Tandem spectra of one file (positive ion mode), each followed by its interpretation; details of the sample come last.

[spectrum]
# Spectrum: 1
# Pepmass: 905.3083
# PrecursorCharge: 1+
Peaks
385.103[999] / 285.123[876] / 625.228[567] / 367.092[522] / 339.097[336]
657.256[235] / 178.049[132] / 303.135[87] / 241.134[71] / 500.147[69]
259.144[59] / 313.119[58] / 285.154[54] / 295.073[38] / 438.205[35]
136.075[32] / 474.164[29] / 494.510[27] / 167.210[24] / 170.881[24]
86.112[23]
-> No confident match or formula. It comes off at 6.2 min.

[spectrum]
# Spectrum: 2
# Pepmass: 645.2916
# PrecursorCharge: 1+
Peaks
337.118[999] = C19H17N2O4+ / 490.197[764] = C27H28N3O6+ (C8H13NO2 lost) / 613.266[662] = C34H37N4O7+ (CH4O lost) / 449.195[500] / 450.203[455] = C25H28N3O5+ (C10H13NO3 lost)
448.186[451] = C25H26N3O5+ (C10H15NO3 lost) / 460.187[399] = C26H26N3O5+ (C9H15NO3 lost) / 325.118[374] = C18H17N2O4+ / 166.086[338] = C9H12NO2+ / 492.213[283] = C27H30N3O6+ (C8H11NO2 lost)
522.223[253] = C28H32N3O7+ (C7H9NO lost) / 204.066[229] = C11H10NO3+ / 491.204[224] = C27H29N3O6+• / 476.181[162] = C26H26N3O6+ (C9H15NO2 lost) / 595.257[153] = C34H35N4O6+ (CH6O2 lost)
478.197[153] = C26H28N3O6+ (C9H13NO2 lost) / 430.174[142] = C22H26N2O7+• / 327.133[126] = C18H19N2O4+ / 432.192[122] = C25H26N3O4+ / 138.091[121] = C8H12NO+
477.189[120] = C26H27N3O6+• / 357.144[117] = C19H21N2O5+ / 285.124[115] = C16H17N2O3+ / 271.144[108] = C16H19N2O2+ / 462.201[108] = C23H30N2O8+•
523.231[101] = C28H33N3O7+• / 297.123[87] = C17H17N2O3+ / 369.145[77] = C20H21N2O5+
-> Ion C35H41N4O8+, likely [M+H]+ of C35H40N4O8; structure open. Class: Tetrapyrroles and derivatives. It comes off at 6.2 min.
Possible structures for C35H40N4O8 [M+H]+ (probability): C=CC1=C(C)C(Cc2[nH]c(C3c4[nH]c(Cc5[nH]c(C=O)c(C)c5CCO)c(C)c4C(=O)C3C(=O)OC)c(CCC(=O)O)c2C)NC1=O, p=0.30; other, p=0.70

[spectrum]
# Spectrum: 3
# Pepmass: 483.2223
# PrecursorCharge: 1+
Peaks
235.169[999] = C15H23O2+ / 161.096[549] = C11H13O+ / 217.159[358] = C15H21O+ / 107.086[117] = C8H11+ / 189.164[75] = C14H21+
127.039[71] = C6H7O3+ / 85.029[64] = C4H5O2+ / 133.101[58] = C10H13+ / 111.081[56] = C7H11O+ / 147.080[54] = C10H11O+
175.148[48] = C13H19+ / 199.148[33] / 95.086[32] / 119.086[29] / 105.019[29]
175.112[27] / 109.029[25] / 69.034[25] / 233.153[23] / 231.049[23]
145.050[22] / 121.102[22] / 159.029[21] / 161.133[21] / 159.117[21]
93.071[20] / 123.081[20]
-> Composition C24H35O10+; not identified further. It comes off at 6.2 min.

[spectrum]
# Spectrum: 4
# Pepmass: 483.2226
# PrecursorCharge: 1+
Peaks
235.169[999] = C15H23O2+ / 161.096[297] = C11H13O+ / 217.159[274] = C15H21O+ / 233.154[92] = C15H21O2+ / 189.127[85] = C13H17O+
85.029[68] = C4H5O2+ / 234.157[58] / 189.164[57] = C14H21+ / 107.086[57] = C8H11+ / 127.039[56] = C6H7O3+
175.112[44] = C12H15O+ / 175.148[34] / 133.101[33] / 199.148[29] / 95.086[27]
105.019[24] / 109.029[23] / 111.081[22] / 147.080[22] / 119.086[21]
159.117[21]
-> Composition C24H35O10+; not identified further. Class: Prenol lipids. It comes off at 6.2 min.

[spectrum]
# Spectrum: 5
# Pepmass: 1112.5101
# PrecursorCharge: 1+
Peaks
85.029[999] = C4H5O2+ / 129.055[742] = C6H9O3+ / 127.039[549] = C6H7O3+ / 271.242[447] = C20H31+ / 215.180[319] = C16H23+
231.050[318] = C9H11O7+ / 111.045[304] = C6H7O2+ / 109.102[297] = C8H13+ / 121.101[289] = C9H13+ / 147.065[263] = C6H11O4+
335.061[261] = C12H15O11+ / 317.050[260] = C12H13O10+ / 107.086[260] = C8H11+ / 293.123[253] = C12H21O8+ / 81.070[251]
95.086[249] = C7H11+ / 239.091[240] = C12H15O5+ / 149.133[235] = C11H17+ / 213.039[223] = C9H9O6+ / 119.086[203] = C9H11+
135.117[199] = C10H15+ / 147.117[191] = C11H15+ / 109.029[188] / 163.148[187] = C12H19+ / 175.148[184] = C13H19+
161.132[181] = C12H17+ / 275.113[174] = C12H19O7+ / 123.117[151] = C9H15+
-> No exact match. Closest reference: Nicotianoside IV, C=CC(C)(CCC=C(C)CCC=C(C)CCC=C(C)COC1C(C)OC(OC2C(CO)OC(O)C(O)C2O)C(O)C1O)OC1C(C)OC(OC2C(CO)OC(O)C(OC(=O)CC(=O)O)C2O)C(O)C1O ([M+NH4]+ 1026.5116), shifted by +86.0004 (+C3H2O3). So [M+NH4]+ of C50H78O26. The scaffold is a hypothesis. It comes off at 6.1 min.

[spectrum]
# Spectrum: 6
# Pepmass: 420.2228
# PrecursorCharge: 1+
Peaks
81.071[999] = C6H9+ / 137.133[390] = C10H17+ / 95.086[185] = C7H11+ / 145.050[122] = C6H9O4+ / 105.019[96] = C3H5O4+
127.039[77] = C6H7O3+ / 336.340[63] / 336.373[56] / 336.308[50] / 265.005[49]
69.071[47] = C5H9+ / 85.029[46] = C4H5O2+ / 316.051[41] / 65.930[35]
-> Ion C19H34NO9+, likely [M+NH4]+ of C19H30O9; structure open. It comes off at 6.3 min.
Possible structures for C19H30O9 [M+NH4]+ (probability): C=CC(C)(CCC=C(C)C)OC1OC(COC(=O)CC(=O)O)C(O)C(O)C1O, p=0.44; CC(C)=CCCC(C)=CCOC1OC(COC(=O)CC(=O)O)C(O)C(O)C1O, p=0.33; other, p=0.23

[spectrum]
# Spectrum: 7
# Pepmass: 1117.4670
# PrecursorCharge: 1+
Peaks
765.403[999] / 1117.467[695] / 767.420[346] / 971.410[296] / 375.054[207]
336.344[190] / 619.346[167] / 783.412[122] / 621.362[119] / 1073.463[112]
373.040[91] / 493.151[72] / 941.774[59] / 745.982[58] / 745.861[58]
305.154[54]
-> Unassigned. It comes off at 6.1 min.

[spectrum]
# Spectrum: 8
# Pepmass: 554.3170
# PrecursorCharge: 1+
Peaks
271.227[999] = C16H31O3+ / 211.206[956] = C14H27O+ / 193.195[593] = C14H25+ / 105.019[232] = C3H5O4+ / 235.206[200] = C16H27O+
127.039[194] = C6H7O3+ / 253.216[177] = C16H29O2+ / 85.029[159] = C4H5O2+ / 137.133[122] = C10H17+ / 123.117[107] = C9H15+
217.195[106] = C16H25+ / 85.065[100] = C5H9O+ / 81.071[84] = C6H9+ / 145.049[84] = C6H9O4+ / 97.102[84] = C7H13+
231.050[77] = C9H11O7+ / 111.117[71] = C8H15+ / 95.086[70] = C7H11+ / 109.029[68] = C6H5O2+ / 57.071[59] = C4H9+
83.086[59] = C6H11+ / 159.029[49] = C6H7O5+ / 197.154[47] = C12H21O2+ / 97.029[45] = C5H5O2+ / 141.091[41] = C8H13O2+
71.086[39] / 109.102[37] / 183.139[34]
-> Ion C25H48NO12+, likely [M+NH4]+ of C25H44O12; structure open. It comes off at 6.2 min.

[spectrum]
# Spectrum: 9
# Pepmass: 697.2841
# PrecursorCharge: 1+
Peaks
542.190[999] = C28H29N3NaO7+ (C8H13NO2 lost) / 574.216[363] = C29H33N3NaO8+ (C7H9NO lost) / 665.259[163] = C35H38N4NaO8+ (CH4O lost) / 514.194[151] = C27H29N3NaO6+ (C9H13NO3 lost) / 498.202[140]
528.177[127] / 697.288[113] = precursor / 502.192[109] / 543.198[103] / 484.183[60] = C26H27N3NaO5+
575.222[48] / 389.109[42] = C17H17N4O7+ / 218.078[42] / 560.204[41] / 483.178[39]
419.785[29] / 680.582[25] / 169.984[24] / 341.149[24] / 327.121[22]
340.940[22] / 219.175[20]
-> Ion C36H42N4NaO9+, likely [M+Na]+ of C36H42N4O9; structure open. It comes off at 6.1 min.

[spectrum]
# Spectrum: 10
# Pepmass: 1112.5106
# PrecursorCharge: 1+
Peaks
85.029[999] = C4H5O2+ / 129.055[827] = C6H9O3+ / 127.039[497] = C6H7O3+ / 271.242[417] = C20H31+ / 111.044[283] = C6H7O2+
335.061[281] = C12H15O11+ / 215.180[265] = C16H23+ / 95.086[263] = C7H11+ / 231.050[259] = C9H11O7+ / 239.092[252] = C12H15O5+
109.102[251] = C8H13+ / 213.040[251] = C9H9O6+ / 293.123[236] = C12H21O8+ / 109.029[235] / 317.050[230] = C12H13O10+
147.065[228] = C6H11O4+ / 107.086[226] = C8H11+ / 121.101[222] = C9H13+ / 81.070[216] / 161.133[196] = C12H17+
163.148[195] = C12H19+ / 119.086[166] = C9H11+ / 149.133[164] = C11H17+ / 83.050[158] / 257.102[151] = C12H17O6+
159.117[148] = C12H15+ / 201.163[145] = C15H21+ / 275.113[145] = C12H19O7+
-> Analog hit: Nicotianoside IV | C=CC(C)(CCC=C(C)CCC=C(C)CCC=C(C)COC1C(C)OC(OC2C(CO)OC(O)C(O)C2O)C(O)C1O)OC1C(C)OC(OC2C(CO)OC(O)C(OC(=O)CC(=O)O)C2O)C(O)C1O | [M+NH4]+ | delta +86.0004 | +C3H2O3. That gives C50H78O26 ([M+NH4]+). The scaffold is a hypothesis. It comes off at 6.1 min.

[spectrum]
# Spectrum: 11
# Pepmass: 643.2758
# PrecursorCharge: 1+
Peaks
458.171[999] = C26H24N3O5+ (C9H15NO3 lost) / 611.250[868] = C34H35N4O7+ (CH4O lost) / 520.208[817] / 325.119[523] = C18H17N2O4+ / 204.066[438] = C11H10NO3+
522.225[405] / 166.086[325] = C9H12NO2+ / 446.171[315] = C25H24N3O5+ (C10H15NO3 lost) / 287.139[292] = C16H19N2O3+ / 269.129[284] = C16H17N2O2+
357.145[203] = C19H21N2O5+ / 569.240[181] = C32H33N4O6+ (C3H6O2 lost) / 490.199[148] = C27H28N3O6+ (C8H11NO2 lost) / 273.123[126] = C15H17N2O3+ / 337.118[120]
440.162[118] = C26H22N3O4+ / 138.091[117] = C8H12NO+ / 399.159[116] = C26H23O4+ / 285.122[116] / 593.240[114] = C34H33N4O6+ (CH6O2 lost)
416.161[114] = C24H22N3O4+ / 297.124[95] = C17H17N2O3+ / 327.136[82] / 323.105[76] / 355.131[74]
626.249[66] / 136.076[65] = C8H10NO+ / 441.145[63]
-> Formula C35H38N4O8, ion [M+H]+. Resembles Ep-PxB-6 (C=CC1=C(C)C(=Cc2[nH]c(C3c4[nH]c(Cc5[nH]c(C=O)c(C)c5CCO)c(C)c4C(=O)C3C(=O)OC)c(CCC(=O)O)c2C)NC1=O) but not peak for peak; possibly an isomer. It comes off at 6.1 min.

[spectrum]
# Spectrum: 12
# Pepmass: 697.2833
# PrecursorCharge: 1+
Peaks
543.197[999] / 502.195[840] = C26H29N3NaO6+ (C10H13NO3 lost) / 542.190[686] = C28H29N3NaO7+ (C8H13NO2 lost) / 528.174[661] = C27H27N3NaO7+ (C9H15NO2 lost) / 575.225[642]
697.282[600] = precursor / 574.220[355] / 484.183[301] = C26H27N3NaO5+ / 665.256[281] / 560.200[234] = C28H31N3NaO8+ (C8H11NO lost)
544.207[189] / 500.167[82] / 515.591[79] / 498.200[76] = C27H29N3NaO5+ (C9H13NO4 lost) / 514.191[70]
180.969[55] / 110.128[55]
-> Ion C36H42N4NaO9+, likely [M+Na]+ of C36H42N4O9; structure open. It comes off at 6.0 min.

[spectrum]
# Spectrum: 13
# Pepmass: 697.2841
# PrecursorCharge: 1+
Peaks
528.175[999] = C27H27N3NaO7+ (C9H15NO2 lost) / 543.198[997] / 502.196[938] = C26H29N3NaO6+ (C10H13NO3 lost) / 542.190[699] = C28H29N3NaO7+ (C8H13NO2 lost) / 697.284[606] = precursor
575.224[520] / 574.217[412] = C29H33N3NaO8+ (C7H9NO lost) / 484.186[323] / 560.199[309] = C28H31N3NaO8+ (C8H11NO lost) / 665.259[261] = C35H38N4NaO8+ (CH4O lost)
544.205[137] = C28H31N3NaO7+ (C8H11NO2 lost) / 498.204[132] / 514.196[129] / 218.079[89] = C10H13NNaO3+ / 379.126[63]
516.214[60] / 499.209[58] / 633.231[55] / 500.180[55] = C26H27N3NaO6+ (C10H15NO3 lost) / 460.186[48]
468.192[46] = C28H26N3O4+ / 475.207[45] / 458.205[39] / 466.173[35] / 337.120[32]
367.130[29] / 494.548[29] / 425.135[28]
-> Ion C36H42N4NaO9+, likely [M+Na]+ of C36H42N4O9; structure open. It comes off at 6.0 min.

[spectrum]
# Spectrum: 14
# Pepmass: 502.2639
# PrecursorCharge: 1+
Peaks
201.164[999] = C15H21+ / 159.117[809] = C12H15+ / 173.133[597] = C13H17+ / 119.086[346] = C9H11+ / 105.070[315] = C8H9+
145.101[236] = C11H13+ / 219.175[168] = C15H23O+ / 127.039[149] = C6H7O3+ / 203.179[145] = C15H23+ / 95.086[137] = C7H11+
109.102[134] = C8H13+ / 131.086[125] = C10H11+ / 117.070[114] = C9H9+ / 107.086[108] = C8H11+ / 105.019[103] = C3H5O4+
336.358[89] / 83.086[80] = C6H11+ / 145.049[74] = C6H9O4+ / 85.029[73] = C4H5O2+ / 93.071[64] = C7H9+
336.321[56] / 121.102[54] = C9H13+ / 133.101[50] = C10H13+ / 109.029[44] = C6H5O2+ / 97.029[41] = C5H5O2+
231.050[37] / 147.116[36] / 336.412[35]
-> Ion C24H40NO10+, likely [M+NH4]+ of C24H36O10; structure open. Class: Prenol lipids. It comes off at 6.0 min.

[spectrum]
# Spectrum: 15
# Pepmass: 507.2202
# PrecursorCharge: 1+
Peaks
289.053[999] = C9H14NaO9+ / 507.221[881] = precursor / 489.210[450] = C24H34NaO9+ (H2O lost) / 287.037[164] = C9H12NaO9+ / 463.230[104] = C23H36NaO8+ (CO2 lost)
245.063[101] = C8H14NaO7+ / 445.223[52] / 159.117[45] = C12H15+ / 173.133[33] / 271.042[31]
227.052[20]
-> Ion C24H36NaO10+, likely [M+Na]+ of C24H36O10; structure open. Class: Prenol lipids. It comes off at 5.9 min.

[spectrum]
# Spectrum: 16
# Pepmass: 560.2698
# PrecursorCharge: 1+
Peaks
217.159[999] = C15H21O+ / 199.148[554] = C15H19+ / 127.039[424] = C6H7O3+ / 105.019[327] = C3H5O4+ / 85.029[280] = C4H5O2+
157.101[251] = C12H13+ / 145.050[242] = C6H9O4+ / 189.164[180] = C14H21+ / 231.050[175] = C9H11O7+ / 119.086[168] = C9H11+
143.086[161] = C11H11+ / 97.029[141] = C5H5O2+ / 109.029[136] = C6H5O2+ / 465.213[106] = C24H33O9+ (C2H9NO3 lost) / 69.071[105] = C5H9+
107.086[98] = C8H11+ / 223.148[96] = C17H19+ / 159.029[90] = C6H7O5+ / 161.096[82] = C11H13O+ / 259.169[80] = C17H23O2+
289.092[78] = C12H17O8+ / 189.039[73] = C7H9O6+ / 149.060[67] = C9H9O2+ / 241.159[62] = C17H21O+ / 87.008[62] = C3H3O3+
95.086[58] = C7H11+ / 175.148[58] = C13H19+ / 133.101[56] = C10H13+
-> Ion C26H42NO12+, likely [M+NH4]+ of C26H38O12; structure open. It comes off at 6.0 min.

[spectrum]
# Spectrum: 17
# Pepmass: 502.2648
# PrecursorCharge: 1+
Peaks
201.164[999] = C15H21+ / 159.117[627] = C12H15+ / 203.180[334] = C15H23+ / 127.039[274] = C6H7O3+ / 173.133[228] = C13H17+
85.029[212] = C4H5O2+ / 105.070[202] = C8H9+ / 105.019[191] = C3H5O4+ / 119.086[176] = C9H11+ / 145.101[175] = C11H13+
145.050[135] = C6H9O4+ / 219.175[134] = C15H23O+ / 109.102[113] = C8H13+ / 95.086[109] = C7H11+ / 107.086[100] = C8H11+
131.085[93] = C10H11+ / 161.132[86] = C12H17+ / 97.029[79] = C5H5O2+ / 109.029[72] = C6H5O2+ / 147.117[69] = C11H15+
117.070[65] = C9H9+ / 231.050[60] = C9H11O7+ / 87.008[58] = C3H3O3+ / 133.101[54] = C10H13+ / 121.101[47] = C9H13+
159.029[44] = C6H7O5+ / 123.117[42] = C9H15+ / 83.086[41] = C6H11+
-> Ion C24H40NO10+, likely [M+NH4]+ of C24H36O10; structure open. It comes off at 5.9 min.

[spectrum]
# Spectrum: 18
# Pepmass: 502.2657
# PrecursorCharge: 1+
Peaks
145.101[999] = C11H13+ / 201.164[657] = C15H21+ / 219.174[250] = C15H23O+ / 127.040[236] = C6H7O3+ / 159.118[184] = C12H15+
173.133[182] = C13H17+ / 105.019[169] = C3H5O4+ / 336.358[147] / 85.029[145] = C4H5O2+ / 336.318[118]
145.050[106] = C6H9O4+ / 109.029[88] = C6H5O2+ / 97.029[85] = C5H5O2+ / 161.132[83] = C12H17+ / 95.086[73] = C7H11+
203.180[68] = C15H23+ / 134.045[61] / 137.852[56] / 107.086[55] = C8H11+ / 99.045[55] = C5H7O2+
123.118[52] = C9H15+ / 147.118[52] = C11H15+ / 72.878[51]
-> Ion C24H40NO10+, likely [M+NH4]+ of C24H36O10; structure open. It comes off at 6.0 min.

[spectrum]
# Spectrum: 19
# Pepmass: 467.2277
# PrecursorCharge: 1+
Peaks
201.164[999] = C15H21+ / 159.117[503] = C12H15+ / 127.039[236] = C6H7O3+ / 85.029[225] = C4H5O2+ / 95.086[163] = C7H11+
109.029[126] = C6H5O2+ / 145.101[112] = C11H13+ / 219.175[94] = C15H23O+ / 159.029[89] = C6H7O5+ / 105.019[88] = C3H5O4+
145.050[87] = C6H9O4+ / 147.117[62] = C11H15+ / 69.034[61] = C4H5O+ / 157.101[61] = C12H13+ / 133.101[60] = C10H13+
97.029[54] = C5H5O2+ / 131.086[53] = C10H11+ / 173.132[51] = C13H17+ / 203.179[47] = C15H23+ / 161.133[44] = C12H17+
121.102[43] = C9H13+ / 107.086[42] = C8H11+ / 105.070[38] / 119.086[37] / 231.050[36]
109.102[35] / 99.045[32] / 199.148[28]
-> Composition C24H35O9+; not identified further. It comes off at 5.9 min.

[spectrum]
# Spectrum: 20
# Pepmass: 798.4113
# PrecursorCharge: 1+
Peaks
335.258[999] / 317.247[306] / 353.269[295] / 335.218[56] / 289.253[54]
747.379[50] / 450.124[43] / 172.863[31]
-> No confident match or formula. It comes off at 6.1 min.

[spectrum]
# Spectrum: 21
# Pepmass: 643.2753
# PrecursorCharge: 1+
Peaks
520.208[999] = C28H30N3O7+ (C7H9NO lost) / 522.224[405] = C28H32N3O7+ (C7H7NO lost) / 357.144[159] = C19H21N2O5+ / 337.118[141] = C19H17N2O4+ / 355.129[94] = C19H19N2O5+
166.087[82] = C9H12NO2+ / 490.198[77] = C27H28N3O6+ (C8H11NO2 lost) / 521.217[73] = C30H33O8+ (C5H6N4 lost) / 369.144[67] = C20H21N2O5+ / 367.129[61] = C20H19N2O5+
403.189[49] / 458.170[35] / 611.251[35] / 488.180[33] / 335.103[30]
368.137[26] / 138.091[26] / 325.119[25] / 492.217[22]
-> Ion C35H39N4O8+, likely [M+H]+ of C35H38N4O8; structure open. It comes off at 6.0 min.
Possible structures for C35H38N4O8 [M+H]+ (probability): Ep-PxB-6, C=CC1=C(C)C(=Cc2[nH]c(C3c4[nH]c(Cc5[nH]c(C=O)c(C)c5CCO)c(C)c4C(=O)C3C(=O)OC)c(CCC(=O)O)c2C)NC1=O, p=0.20; other, p=0.80

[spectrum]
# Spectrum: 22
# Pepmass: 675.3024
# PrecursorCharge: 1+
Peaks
520.207[999] = C28H30N3O7+ (C8H13NO2 lost) / 458.169[400] = C23H26N2O8+• / 611.250[392] = C34H35N4O7+ (C2H8O2 lost) / 552.233[310] = C29H34N3O8+ (C7H9NO lost) / 367.128[220] = C20H19N2O5+
269.127[193] / 325.119[190] = C18H17N2O4+ / 204.065[178] = C11H10NO3+ / 480.213[127] = C26H30N3O6+ (C10H13NO3 lost) / 488.185[123] = C29H28O7+•
287.140[116] = C16H19N2O3+ / 521.214[105] / 166.086[97] = C9H12NO2+ / 499.287[95] = C34H35N4+ (C2H8O9 lost) / 446.173[91]
618.971[86] / 303.758[84] / 109.101[70] = C8H13+ / 82.895[70] / 125.900[68]
58.951[62]
-> Ion C36H43N4O9+, likely [M+H]+ of C36H42N4O9; structure open. Class: Tetrapyrroles and derivatives. It comes off at 6.1 min.

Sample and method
Source given for the study: Viridiplantae
Acquired on: Orbitrap Fusion
This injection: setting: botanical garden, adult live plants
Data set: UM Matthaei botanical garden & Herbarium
